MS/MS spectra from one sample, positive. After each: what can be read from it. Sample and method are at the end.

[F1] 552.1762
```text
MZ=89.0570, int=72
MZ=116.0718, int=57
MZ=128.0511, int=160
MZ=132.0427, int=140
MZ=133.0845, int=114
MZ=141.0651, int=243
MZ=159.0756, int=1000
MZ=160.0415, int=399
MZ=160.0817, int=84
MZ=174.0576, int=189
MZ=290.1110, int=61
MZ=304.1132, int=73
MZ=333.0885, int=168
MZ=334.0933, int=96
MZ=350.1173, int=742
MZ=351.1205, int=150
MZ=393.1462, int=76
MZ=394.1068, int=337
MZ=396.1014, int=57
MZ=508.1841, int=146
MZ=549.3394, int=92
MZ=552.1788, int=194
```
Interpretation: Best formula C21H23F2N9O7 as [M+H]+; not identified further. Observed at 183 s.
Peaks:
- 552.1788: C21H24F2N9O7+ (precursor)
- 508.1841: C20H24F2N9O5+ loss of CO2
- 160.0415: C3H8F2NO4+
- 159.0756: C6H11N2O3+
- 141.0651: C6H9N2O2+

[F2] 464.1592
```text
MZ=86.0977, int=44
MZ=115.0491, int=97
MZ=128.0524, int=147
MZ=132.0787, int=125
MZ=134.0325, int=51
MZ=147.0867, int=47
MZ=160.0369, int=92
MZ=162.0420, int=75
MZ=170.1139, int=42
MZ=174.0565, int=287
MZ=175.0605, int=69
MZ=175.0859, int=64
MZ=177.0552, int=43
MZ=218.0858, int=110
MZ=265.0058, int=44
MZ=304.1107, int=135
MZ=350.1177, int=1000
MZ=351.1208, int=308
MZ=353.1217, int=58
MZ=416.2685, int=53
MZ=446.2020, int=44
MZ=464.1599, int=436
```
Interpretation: Ion C20H26N5O6S+, likely [M+H]+ of C20H25N5O6S; structure open. Estimated probability 0.93. Observed at 184 s.
Peaks:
- 464.1599: C20H26N5O6S+ (precursor)
- 353.1217: C18H17N4O4+
- 304.1107: C15H18N3O2S+
- 218.0858: C12H14N2S+•
- 177.0552: C10H9O3+
- 175.0859: C10H11N2O+
- 147.0867: C4H11N4O2+
- 128.0524: C6H10NS+
- 115.0491: C4H7N2O2+
Chance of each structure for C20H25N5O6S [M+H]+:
- CC1(C)SC(CNC(=O)C(NC(=O)N2CCNC(=O)C2=O)c2ccccc2)NC1C(=O)O (in silico): 19%
- other: 81%

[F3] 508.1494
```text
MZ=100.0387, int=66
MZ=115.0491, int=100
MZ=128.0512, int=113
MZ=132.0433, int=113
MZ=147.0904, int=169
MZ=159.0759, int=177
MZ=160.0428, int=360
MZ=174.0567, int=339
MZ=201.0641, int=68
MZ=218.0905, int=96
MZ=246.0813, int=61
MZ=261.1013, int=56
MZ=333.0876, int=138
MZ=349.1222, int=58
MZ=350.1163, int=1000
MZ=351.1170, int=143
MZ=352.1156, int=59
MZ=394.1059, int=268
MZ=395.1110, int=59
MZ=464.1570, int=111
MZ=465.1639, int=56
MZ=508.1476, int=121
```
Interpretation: Ion C21H26N5O8S+, likely [M+H]+ of C21H25N5O8S; structure open. Estimated probability 0.97. Observed at 184 s.
Peaks:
- 508.1476: C21H26N5O8S+ (precursor)
- 464.1570: C20H26N5O6S+ loss of CO2
- 394.1059: C17H20N3O6S+
- 350.1163: C16H20N3O4S+
- 160.0428: C6H10NO2S+
- 159.0759: C6H11N2O3+
- 147.0904: C9H11N2+
- 132.0433: C8H6NO+
- 115.0491: C4H7N2O2+
- 100.0387: C4H6NO2+
Chance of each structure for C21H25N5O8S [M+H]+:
- CC1(C)SC(C(NC(=O)C(NC(=O)N2CCNC(=O)C2=O)c2ccccc2)C(=O)O)NC1C(=O)O (in silico): 13%
- other: 87%

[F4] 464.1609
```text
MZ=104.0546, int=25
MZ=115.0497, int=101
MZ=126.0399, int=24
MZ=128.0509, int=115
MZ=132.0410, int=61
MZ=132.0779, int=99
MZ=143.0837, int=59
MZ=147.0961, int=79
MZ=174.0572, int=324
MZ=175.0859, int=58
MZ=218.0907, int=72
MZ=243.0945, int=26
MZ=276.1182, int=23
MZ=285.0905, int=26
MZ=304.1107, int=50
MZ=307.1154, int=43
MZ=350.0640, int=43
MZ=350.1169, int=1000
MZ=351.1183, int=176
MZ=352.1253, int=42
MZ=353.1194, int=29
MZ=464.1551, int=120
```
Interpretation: Ion C20H26N5O6S+, likely [M+H]+ of C20H25N5O6S; structure open. Likely class: Carboxylic acids and derivatives. Estimated probability 0.95. Observed at 185 s.
Peaks:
- 464.1551: C20H26N5O6S+ (precursor)
- 352.1253: C14H18N5O6+
- 350.1169: C16H20N3O4S+
- 304.1107: C15H18N3O2S+
- 218.0907: C11H12N3O2+
- 175.0859: C10H11N2O+
- 174.0572: C7H12NO2S+
- 115.0497: C4H7N2O2+
Chance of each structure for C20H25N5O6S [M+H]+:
- CC1(C)SC(CNC(=O)C(NC(=O)N2CCNC(=O)C2=O)c2ccccc2)NC1C(=O)O (in silico): 19%
- other: 81%

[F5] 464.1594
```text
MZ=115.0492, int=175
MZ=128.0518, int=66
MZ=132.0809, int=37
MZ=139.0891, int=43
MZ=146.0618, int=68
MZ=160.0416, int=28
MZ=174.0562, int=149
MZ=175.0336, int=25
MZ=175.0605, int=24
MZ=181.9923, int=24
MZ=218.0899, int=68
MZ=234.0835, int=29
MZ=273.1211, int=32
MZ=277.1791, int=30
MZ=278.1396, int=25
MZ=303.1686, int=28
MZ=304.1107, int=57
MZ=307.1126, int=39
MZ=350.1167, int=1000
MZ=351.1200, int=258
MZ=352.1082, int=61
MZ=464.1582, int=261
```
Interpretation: Ion C20H26N5O6S+, likely [M+H]+ of C20H25N5O6S; structure open. Estimated probability 0.95. Observed at 186 s.
Peaks:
- 464.1582: C20H26N5O6S+ (precursor)
- 350.1167: C16H20N3O4S+
- 304.1107: C15H18N3O2S+
- 128.0518: C6H10NS+
- 115.0492: C4H7N2O2+
Chance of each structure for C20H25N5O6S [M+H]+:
- CC1(C)SC(CNC(=O)C(NC(=O)N2CCNC(=O)C2=O)c2ccccc2)NC1C(=O)O (in silico): 19%
- other: 81%

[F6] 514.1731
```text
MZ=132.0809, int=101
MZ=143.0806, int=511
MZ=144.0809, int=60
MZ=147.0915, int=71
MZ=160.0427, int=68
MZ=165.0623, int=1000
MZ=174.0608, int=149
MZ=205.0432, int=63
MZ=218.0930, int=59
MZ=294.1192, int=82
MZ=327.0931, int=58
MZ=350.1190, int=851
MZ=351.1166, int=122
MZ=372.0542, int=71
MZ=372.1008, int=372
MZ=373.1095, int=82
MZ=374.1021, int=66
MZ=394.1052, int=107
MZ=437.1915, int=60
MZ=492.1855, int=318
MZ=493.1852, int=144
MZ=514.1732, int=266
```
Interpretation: Ion C22H29N5NaO6S+, likely [M+Na]+ of C22H29N5O6S; structure open. Estimated probability 0.91. Observed at 203 s.
Peaks:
- 514.1732: C22H29N5NaO6S+ (precursor)
- 374.1021: C17H21NNaO5S+
- 372.0542: C18H14NO6S+
- 351.1166: C20H19N2O2S+
- 160.0427: C6H10NO2S+
- 147.0915: C9H11N2+
- 144.0809: C10H10N+
- 143.0806: C6H11N2O2+
- 132.0809: C9H10N+
Chance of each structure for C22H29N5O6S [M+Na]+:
- CCN1CCN(C(=O)NC(C(=O)NCC2NC(C(=O)O)C(C)(C)S2)c2ccccc2)C(=O)C1=O: 35%
- CCN1CCN(C(=O)NC(C(=O)NC(C(=O)O)C2NCC(C)(C)S2)c2ccccc2)C(=O)C1=O (in silico): 5%
- other: 60%

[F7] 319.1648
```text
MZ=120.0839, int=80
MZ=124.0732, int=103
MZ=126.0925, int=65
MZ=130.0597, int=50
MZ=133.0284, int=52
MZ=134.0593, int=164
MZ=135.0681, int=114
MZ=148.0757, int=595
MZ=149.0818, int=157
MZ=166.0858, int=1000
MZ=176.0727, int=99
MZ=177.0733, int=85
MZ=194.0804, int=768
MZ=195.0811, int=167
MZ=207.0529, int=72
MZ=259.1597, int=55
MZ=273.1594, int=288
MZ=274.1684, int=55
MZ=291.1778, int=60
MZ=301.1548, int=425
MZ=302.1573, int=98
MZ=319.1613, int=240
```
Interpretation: Ion C17H23N2O4+, likely [M+H]+ of C17H22N2O4; structure open. Estimated probability 0.93. Observed at 210 s.
Peaks:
- 319.1613: C17H23N2O4+ (precursor)
- 301.1548: C17H21N2O3+ loss of H2O
- 273.1594: C16H21N2O2+ loss of CH2O2
- 194.0804: C10H12NO3+
- 166.0858: C9H12NO2+
- 148.0757: C9H10NO+
- 135.0681: C8H9NO+•
- 134.0593: C8H8NO+
- 133.0284: C8H5O2+

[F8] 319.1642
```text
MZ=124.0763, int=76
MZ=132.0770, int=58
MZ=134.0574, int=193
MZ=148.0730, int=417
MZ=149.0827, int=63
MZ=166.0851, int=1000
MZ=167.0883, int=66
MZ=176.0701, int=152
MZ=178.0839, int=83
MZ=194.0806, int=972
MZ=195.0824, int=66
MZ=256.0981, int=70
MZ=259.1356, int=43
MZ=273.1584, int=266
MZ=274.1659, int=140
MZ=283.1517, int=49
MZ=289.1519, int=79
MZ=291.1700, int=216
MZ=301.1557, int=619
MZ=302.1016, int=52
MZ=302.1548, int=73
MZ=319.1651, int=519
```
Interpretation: Ion C17H23N2O4+, likely [M+H]+ of C17H22N2O4; structure open. Estimated probability 0.93. Observed at 216 s.
Peaks:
- 319.1651: C17H23N2O4+ (precursor)
- 301.1557: C17H21N2O3+ loss of H2O
- 291.1700: C16H23N2O3+ loss of CO
- 274.1659: C16H22N2O2+•
- 273.1584: C16H21N2O2+ loss of CH2O2
- 194.0806: C10H12NO3+
- 176.0701: C10H10NO2+
- 166.0851: C9H12NO2+
- 124.0763: C7H10NO+

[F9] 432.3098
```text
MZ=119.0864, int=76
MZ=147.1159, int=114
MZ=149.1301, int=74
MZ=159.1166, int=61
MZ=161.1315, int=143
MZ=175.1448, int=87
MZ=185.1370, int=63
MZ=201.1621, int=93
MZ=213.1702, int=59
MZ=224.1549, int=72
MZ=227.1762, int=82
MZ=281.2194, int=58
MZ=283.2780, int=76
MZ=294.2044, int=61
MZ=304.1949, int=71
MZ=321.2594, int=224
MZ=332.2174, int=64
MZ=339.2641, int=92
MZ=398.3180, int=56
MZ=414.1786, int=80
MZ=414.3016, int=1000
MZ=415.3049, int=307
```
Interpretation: The ion is C26H42NO4+. Estimated probability 0.99. Observed at 252 s.
Peaks:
- 414.3016: C26H40NO3+ loss of H2O
- 294.2044: C17H28NO3+
- 201.1621: C15H21+
- 161.1315: C12H17+
- 159.1166: C12H15+
- 147.1159: C11H15+

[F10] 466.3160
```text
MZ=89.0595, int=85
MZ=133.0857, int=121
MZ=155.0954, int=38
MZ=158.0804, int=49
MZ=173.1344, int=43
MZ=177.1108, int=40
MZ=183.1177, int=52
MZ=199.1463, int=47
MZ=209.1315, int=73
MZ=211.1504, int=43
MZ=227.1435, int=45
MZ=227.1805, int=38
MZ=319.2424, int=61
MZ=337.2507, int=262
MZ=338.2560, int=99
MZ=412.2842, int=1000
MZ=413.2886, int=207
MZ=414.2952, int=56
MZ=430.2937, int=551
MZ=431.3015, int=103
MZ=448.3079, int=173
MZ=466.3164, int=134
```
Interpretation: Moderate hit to glycocholic acid, CC(CCC(=O)NCC(=O)O)C1CCC2C3C(O)CC4CC(O)CCC4(C)C3CC(O)C12C; C26H43NO6 as [M+H]+. The formula is firmer than the structure. Observed at 262 s.
Peaks:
- 466.3164: C26H44NO6+ (precursor)
- 431.3015: C26H41NO4+•
- 430.2937: C26H40NO4+ loss of 2 H2O
- 412.2842: C26H38NO3+ loss of 3 H2O
- 337.2507: C24H33O+
- 319.2424: C24H31+
- 227.1435: C16H19O+
- 209.1315: C16H17+
- 158.0804: C7H12NO3+

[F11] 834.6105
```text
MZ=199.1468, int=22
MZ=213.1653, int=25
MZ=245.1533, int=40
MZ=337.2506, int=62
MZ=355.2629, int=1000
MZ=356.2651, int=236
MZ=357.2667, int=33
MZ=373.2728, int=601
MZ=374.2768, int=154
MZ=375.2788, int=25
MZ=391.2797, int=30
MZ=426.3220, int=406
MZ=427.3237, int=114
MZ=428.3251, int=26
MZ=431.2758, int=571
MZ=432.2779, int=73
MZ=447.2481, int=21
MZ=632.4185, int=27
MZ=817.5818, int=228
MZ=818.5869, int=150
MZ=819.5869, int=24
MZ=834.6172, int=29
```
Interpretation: The ion is C48H84NO10+. Likely class: Steroids and steroid derivatives. Estimated probability 0.97. Observed at 285 s.
Peaks:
- 834.6172: C48H84NO10+ (precursor)
- 818.5869: C48H82O10+•
- 817.5818: C48H81O10+ loss of NH3
- 431.2758: C26H39O5+
- 426.3220: C24H44NO5+
- 373.2728: C24H37O3+
- 355.2629: C24H35O2+
- 337.2506: C24H33O+
- 245.1533: C16H21O2+

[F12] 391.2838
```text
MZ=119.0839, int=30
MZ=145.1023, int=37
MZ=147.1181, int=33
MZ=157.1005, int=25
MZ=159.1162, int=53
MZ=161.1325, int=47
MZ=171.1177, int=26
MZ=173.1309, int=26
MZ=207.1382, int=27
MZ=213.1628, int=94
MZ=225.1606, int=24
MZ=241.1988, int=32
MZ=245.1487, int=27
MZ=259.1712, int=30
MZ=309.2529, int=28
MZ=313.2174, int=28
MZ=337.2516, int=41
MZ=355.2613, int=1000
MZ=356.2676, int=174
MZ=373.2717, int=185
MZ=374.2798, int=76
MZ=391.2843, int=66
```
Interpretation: The ion is C24H39O4+. Estimated probability 1.00. Observed at 286 s.
Peaks:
- 391.2843: C24H39O4+ (precursor)
- 373.2717: C24H37O3+ loss of H2O
- 355.2613: C24H35O2+ loss of 2 H2O
- 337.2516: C24H33O+ loss of 3 H2O
- 213.1628: C16H21+
- 161.1325: C12H17+
- 159.1162: C12H15+

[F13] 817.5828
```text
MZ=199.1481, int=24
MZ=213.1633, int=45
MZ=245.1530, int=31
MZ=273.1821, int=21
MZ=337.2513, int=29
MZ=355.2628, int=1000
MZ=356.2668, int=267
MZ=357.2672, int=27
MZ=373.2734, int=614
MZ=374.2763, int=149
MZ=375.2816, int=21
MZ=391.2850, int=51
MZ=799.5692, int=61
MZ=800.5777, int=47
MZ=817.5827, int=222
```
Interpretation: The ion is C48H81O10+. Estimated probability 1.00. Observed at 286 s.
Peaks:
- 817.5827: C48H81O10+ (precursor)
- 799.5692: C48H79O9+ loss of H2O
- 391.2850: C24H39O4+
- 373.2734: C24H37O3+
- 355.2628: C24H35O2+
- 213.1633: C16H21+

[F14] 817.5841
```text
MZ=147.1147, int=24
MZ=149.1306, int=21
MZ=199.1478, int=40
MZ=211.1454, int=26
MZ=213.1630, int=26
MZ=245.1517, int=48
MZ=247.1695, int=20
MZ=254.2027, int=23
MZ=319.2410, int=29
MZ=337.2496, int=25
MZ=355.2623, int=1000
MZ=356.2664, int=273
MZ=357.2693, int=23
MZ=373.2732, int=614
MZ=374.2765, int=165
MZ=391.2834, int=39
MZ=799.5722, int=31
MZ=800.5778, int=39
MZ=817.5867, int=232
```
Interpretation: The ion is C48H81O10+. Estimated probability 1.00. Observed at 287 s.
Peaks:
- 817.5867: C48H81O10+ (precursor)
- 373.2732: C24H37O3+
- 355.2623: C24H35O2+
- 245.1517: C16H21O2+
- 199.1478: C15H19+

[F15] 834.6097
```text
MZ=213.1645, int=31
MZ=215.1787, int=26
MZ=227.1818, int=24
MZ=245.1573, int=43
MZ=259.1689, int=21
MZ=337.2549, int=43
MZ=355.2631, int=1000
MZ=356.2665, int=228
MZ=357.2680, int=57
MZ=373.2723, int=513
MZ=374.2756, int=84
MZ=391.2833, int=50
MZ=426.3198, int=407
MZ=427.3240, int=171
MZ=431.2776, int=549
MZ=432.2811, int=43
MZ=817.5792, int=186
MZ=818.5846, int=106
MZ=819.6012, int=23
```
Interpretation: The ion is C48H84NO10+. Likely class: Steroids and steroid derivatives. Estimated probability 0.97. Observed at 287 s.
Peaks:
- 818.5846: C48H82O10+•
- 817.5792: C48H81O10+ loss of NH3
- 431.2776: C26H39O5+
- 426.3198: C24H44NO5+
- 391.2833: C24H39O4+
- 373.2723: C24H37O3+
- 355.2631: C24H35O2+

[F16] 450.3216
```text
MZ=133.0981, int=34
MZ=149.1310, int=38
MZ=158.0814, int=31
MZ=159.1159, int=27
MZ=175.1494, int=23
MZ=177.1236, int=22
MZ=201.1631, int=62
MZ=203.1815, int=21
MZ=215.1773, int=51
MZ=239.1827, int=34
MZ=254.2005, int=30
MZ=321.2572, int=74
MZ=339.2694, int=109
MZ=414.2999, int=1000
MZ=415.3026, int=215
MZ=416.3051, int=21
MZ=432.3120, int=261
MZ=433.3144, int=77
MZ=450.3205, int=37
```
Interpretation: Glycoursodeoxycholic acid, C26H43NO5, [M+H]+, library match (level 2). SMILES CC(CCC(=O)NCC(=O)O)C1CCC2C3C(O)CC4CC(O)CCC4(C)C3CCC12C The spectrum does not separate it from Glycohyodeoxycholic acid (CC(CCC(=O)NCC(=O)O)C1CCC2C3CC(O)C4CC(O)CCC4(C)C3CCC12C). Observed at 290 s.
Peaks:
- 450.3205: C26H44NO5+ (precursor)
- 432.3120: C26H42NO4+ loss of H2O
- 414.2999: C26H40NO3+ loss of 2 H2O
- 339.2694: C24H35O+
- 321.2572: C24H33+
- 201.1631: C15H21+
- 158.0814: C7H12NO3+

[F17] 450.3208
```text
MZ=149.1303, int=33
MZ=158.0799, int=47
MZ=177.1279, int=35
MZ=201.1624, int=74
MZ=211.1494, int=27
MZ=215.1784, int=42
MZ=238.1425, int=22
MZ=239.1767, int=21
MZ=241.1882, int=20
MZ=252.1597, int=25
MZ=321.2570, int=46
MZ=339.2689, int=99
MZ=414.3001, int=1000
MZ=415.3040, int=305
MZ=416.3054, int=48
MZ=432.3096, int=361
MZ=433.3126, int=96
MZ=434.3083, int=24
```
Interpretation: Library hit: Glycoursodeoxycholic acid; C26H43NO5; [M+H]+; CC(CCC(=O)NCC(=O)O)C1CCC2C3C(O)CC4CC(O)CCC4(C)C3CCC12C. Alternative with the same formula: Glycohyodeoxycholic acid (CC(CCC(=O)NCC(=O)O)C1CCC2C3CC(O)C4CC(O)CCC4(C)C3CCC12C). Observed at 291 s.
Peaks:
- 432.3096: C26H42NO4+ loss of H2O
- 414.3001: C26H40NO3+ loss of 2 H2O
- 339.2689: C24H35O+
- 321.2570: C24H33+
- 252.1597: C14H22NO3+
- 238.1425: C13H20NO3+
- 215.1784: C16H23+
- 201.1624: C15H21+
- 177.1279: C12H17O+
- 158.0799: C7H12NO3+

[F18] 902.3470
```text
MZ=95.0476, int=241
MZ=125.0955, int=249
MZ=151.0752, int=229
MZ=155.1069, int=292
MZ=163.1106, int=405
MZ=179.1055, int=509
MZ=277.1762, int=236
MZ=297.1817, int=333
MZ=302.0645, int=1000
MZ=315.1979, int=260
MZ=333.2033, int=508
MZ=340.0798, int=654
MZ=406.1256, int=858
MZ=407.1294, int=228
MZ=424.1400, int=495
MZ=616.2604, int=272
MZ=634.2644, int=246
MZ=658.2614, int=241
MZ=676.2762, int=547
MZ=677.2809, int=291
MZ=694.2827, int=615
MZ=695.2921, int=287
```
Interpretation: Ion C44H56NO19+, likely [M+H]+ of C44H55NO19; structure open. Estimated probability 0.91. Observed at 308 s.
Peaks:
- 694.2827: C37H44NO12+
- 658.2614: C37H40NO10+
- 634.2644: C35H40NO10+
- 616.2604: C28H42NO14+
- 424.1400: C23H22NO7+
- 340.0798: C18H14NO6+
- 333.2033: C20H29O4+
- 315.1979: C23H25N+•
- 302.0645: C15H12NO6+
- 179.1055: C11H15O2+
- 163.1106: C11H15O+
- 155.1069: C9H15O2+
- 151.0752: C9H11O2+
- 125.0955: C8H13O+

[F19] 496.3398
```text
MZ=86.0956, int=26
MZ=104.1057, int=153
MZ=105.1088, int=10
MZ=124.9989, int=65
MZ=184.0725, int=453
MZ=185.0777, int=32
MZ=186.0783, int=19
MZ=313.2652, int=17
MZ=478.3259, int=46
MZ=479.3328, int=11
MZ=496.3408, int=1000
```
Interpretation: LPC 16:0, C24H50NO7P, [M+H]+; lysophosphatidylcholine by its class-specific fragments. Branching and the place of the chain on the backbone are not determined. Observed at 357 s.
Peaks:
- 496.3408: C24H51NO7P+ (precursor)
- 478.3259: C24H49NO6P+ loss of H2O
- 184.0725: C5H15NO4P+
- 124.9989: C2H6O4P+
- 86.0956: C5H12N+

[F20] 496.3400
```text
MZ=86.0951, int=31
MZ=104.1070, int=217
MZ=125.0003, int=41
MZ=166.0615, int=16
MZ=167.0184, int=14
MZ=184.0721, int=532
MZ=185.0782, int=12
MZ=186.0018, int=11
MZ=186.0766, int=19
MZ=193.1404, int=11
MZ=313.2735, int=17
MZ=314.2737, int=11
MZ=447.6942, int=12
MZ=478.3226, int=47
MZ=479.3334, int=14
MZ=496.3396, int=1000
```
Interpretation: [M+H]+ of LPC 16:0, C24H50NO7P (rule-based lipid annotation). Observed at 358 s.
Peaks:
- 496.3396: C24H51NO7P+ (precursor)
- 184.0721: C5H15NO4P+
- 125.0003: C2H6O4P+
- 104.1070: C5H14NO+

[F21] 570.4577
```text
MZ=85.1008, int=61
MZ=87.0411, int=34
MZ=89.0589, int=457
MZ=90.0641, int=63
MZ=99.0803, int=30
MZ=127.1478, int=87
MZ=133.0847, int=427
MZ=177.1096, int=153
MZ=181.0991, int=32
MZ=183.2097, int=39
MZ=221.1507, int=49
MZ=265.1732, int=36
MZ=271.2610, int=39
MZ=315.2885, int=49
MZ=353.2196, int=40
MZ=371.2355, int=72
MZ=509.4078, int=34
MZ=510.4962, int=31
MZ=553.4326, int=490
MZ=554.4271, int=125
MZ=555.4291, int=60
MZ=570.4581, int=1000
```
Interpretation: The ion is C29H64NO9+. Likely class: Organooxygen compounds. Estimated probability 0.97. Observed at 418 s.
Peaks:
- 570.4581: C29H64NO9+ (precursor)
- 554.4271: C28H60NO9+ loss of CH4
- 553.4326: C29H61O9+ loss of NH3
- 271.2610: C17H35O2+
- 183.2097: C13H27+
- 133.0847: C6H13O3+
- 127.1478: C9H19+
- 99.0803: C6H11O+
- 89.0589: C4H9O2+
- 85.1008: C6H13+

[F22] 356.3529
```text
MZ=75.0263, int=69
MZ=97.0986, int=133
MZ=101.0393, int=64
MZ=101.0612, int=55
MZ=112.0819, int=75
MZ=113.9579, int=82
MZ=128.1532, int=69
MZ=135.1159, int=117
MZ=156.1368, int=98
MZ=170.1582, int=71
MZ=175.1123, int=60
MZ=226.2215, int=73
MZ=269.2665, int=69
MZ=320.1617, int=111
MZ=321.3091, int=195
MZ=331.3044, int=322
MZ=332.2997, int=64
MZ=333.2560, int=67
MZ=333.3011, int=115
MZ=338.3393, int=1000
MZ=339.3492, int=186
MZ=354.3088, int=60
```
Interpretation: The ion is C22H46NO2+. Estimated probability 0.96. Observed at 428 s.
Peaks:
- 338.3393: C22H44NO+ loss of H2O
- 135.1159: C10H15+

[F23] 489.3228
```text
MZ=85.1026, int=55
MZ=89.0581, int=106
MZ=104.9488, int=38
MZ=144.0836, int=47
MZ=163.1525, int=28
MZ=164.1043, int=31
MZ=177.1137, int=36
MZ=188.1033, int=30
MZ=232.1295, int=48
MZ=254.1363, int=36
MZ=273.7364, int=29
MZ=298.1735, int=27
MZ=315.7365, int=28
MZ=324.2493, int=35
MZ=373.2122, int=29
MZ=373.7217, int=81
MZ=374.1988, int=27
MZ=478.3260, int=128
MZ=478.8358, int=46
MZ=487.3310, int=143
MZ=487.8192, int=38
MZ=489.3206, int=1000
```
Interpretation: Unassigned. Observed at 444 s.

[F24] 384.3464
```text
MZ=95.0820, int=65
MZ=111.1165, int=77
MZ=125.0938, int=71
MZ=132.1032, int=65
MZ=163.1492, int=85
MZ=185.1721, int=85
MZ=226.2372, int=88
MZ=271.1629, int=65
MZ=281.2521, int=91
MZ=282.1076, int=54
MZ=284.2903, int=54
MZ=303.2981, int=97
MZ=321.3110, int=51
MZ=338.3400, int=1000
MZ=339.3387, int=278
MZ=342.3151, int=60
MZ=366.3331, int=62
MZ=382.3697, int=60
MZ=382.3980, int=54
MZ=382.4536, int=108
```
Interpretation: The ion is C23H46NO3+. Estimated probability 0.97. Observed at 465 s.
Peaks:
- 338.3400: C22H44NO+ loss of CH2O2
- 111.1165: C8H15+

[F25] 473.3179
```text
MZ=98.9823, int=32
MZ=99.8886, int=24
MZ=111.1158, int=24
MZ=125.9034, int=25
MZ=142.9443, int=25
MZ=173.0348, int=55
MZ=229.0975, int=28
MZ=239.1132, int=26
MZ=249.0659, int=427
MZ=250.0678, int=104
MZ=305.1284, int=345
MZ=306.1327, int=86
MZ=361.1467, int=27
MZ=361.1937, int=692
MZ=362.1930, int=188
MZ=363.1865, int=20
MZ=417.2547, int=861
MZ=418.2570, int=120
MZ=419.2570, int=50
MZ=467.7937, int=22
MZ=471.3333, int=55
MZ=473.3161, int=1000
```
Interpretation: Ion C29H46O3P+, likely [M+H]+ of C29H45O3P; structure open. Estimated probability 0.91. Observed at 502 s.
Peaks:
- 473.3161: C29H46O3P+ (precursor)
- 417.2547: C25H38O3P+ loss of C4H8
- 361.1937: C21H30O3P+
- 305.1284: C17H22O3P+
- 249.0659: C13H14O3P+
- 173.0348: C7H10O3P+
Chance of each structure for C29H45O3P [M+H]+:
- CC(C)(C)c1ccc(OP(C)(=O)Oc2ccc(C(C)(C)C)cc2C(C)(C)C)c(C(C)(C)C)c1: 25%
- bis(2,4-ditert-butylphenyl) methyl phosphite, COP(Oc1ccc(C(C)(C)C)cc1C(C)(C)C)Oc1ccc(C(C)(C)C)cc1C(C)(C)C: 14%
- Cc1cc(C(C)(C)C)c(OP(O)Oc2ccc(C(C)(C)C)cc2C(C)(C)C)c(C(C)(C)C)c1: 11%
- other: 50%

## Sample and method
Sample origin: Homo sapiens
Acquired on: maXis impact HD
Method: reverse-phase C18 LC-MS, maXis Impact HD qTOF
Extract: 90% ethanol-water
Material: stool (fecal swab)
Dataset: American Gut Phase 1 - Metabolomics
Tags: human, stool, fecal, metabolome
